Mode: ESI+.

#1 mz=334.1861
53.054  25
97.065  100 C6H9O+
99.044  33 C5H7O2+
101.060  64 C5H9O2+
111.081  37 C7H11O+
113.060  32 C6H9O2+
115.075  32 C6H11O2+
125.060  28 C7H9O2+
131.070  40 C6H11O3+
-> Ion formula C15H28NO7+; adduct and structure open. (p = 0.97). RT 2.5 min. CE 30.

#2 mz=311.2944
97.064  88 C6H9O+
103.864  95
109.101  100 C8H13+
123.118  83
-> Ion formula C20H39O2+; adduct and structure open. (p = 0.98). RT 2.5 min. CE 30.

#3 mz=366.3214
57.070  67 C4H9+
71.085  48 C5H11+
83.086  49 C6H11+
85.101  100 C6H13+
98.117  45
123.080  49 C8H11O+
142.167  60
149.885  44
199.095  43
-> Ion formula C19H44NO5+; adduct and structure open. Another ion of the same compound would help confirm this. (p = 0.93). RT 2.5 min. CE 30.

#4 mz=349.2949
57.070  68 C4H9+
71.086  77 C5H11+
85.101  100 C6H13+
87.888  48
323.133  47
-> Ion formula C19H41O5+; adduct and structure open. (p = 0.90). RT 2.5 min. CE 30.
Candidates for C19H40O5 [M+H]+, with the chance of each: 2-[2-[2-(2-undecoxyethoxy)ethoxy]ethoxy]ethanol, CCCCCCCCCCCOCCOCCOCCOCCO, p=0.18; 3-[(2S)-4-dodecoxy-3-hydroxybutan-2-yl]oxypropane-1,2-diol, CCCCCCCCCCCCOCC(O)C(C)OCC(O)CO, p=0.04; 3-(1-dodecoxy-3-methoxypropan-2-yl)oxypropane-1,2-diol, CCCCCCCCCCCCOCC(COC)OCC(O)CO, p=0.04; 3-[2-hydroxy-3-(11-methyldodecoxy)propoxy]propane-1,2-diol, CC(C)CCCCCCCCCCOCC(O)COCC(O)CO, p=0.04; not listed, p=0.70

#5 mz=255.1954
95.086  88 C7H11+
111.044  98 C6H7O2+
149.131  83
170.838  64
191.180  82 C14H23+ (CH2O2 + H2O lost)
195.139  100 C12H19O2+ (C3H8O lost)
-> Ion formula C15H27O3+; adduct and structure open. (p = 0.91). RT 2.5 min. CE 30.

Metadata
Organism or sample type: Caenorhabditis elegans
Mass spectrometer: Thermo Orbitrap ID-X Tribrid
Run details: material: whole worms (day 1 adults); genotype: wild type; time: day 1 adult; medium: NGM plates with OP50, 51 mM NaCl; method: positive mode lipidomics, C18; chromatography: Reversed phase; Thermo Accucore Vanquish C18+ UHPLC (100 x 2.1mm, 1.5um)
Title: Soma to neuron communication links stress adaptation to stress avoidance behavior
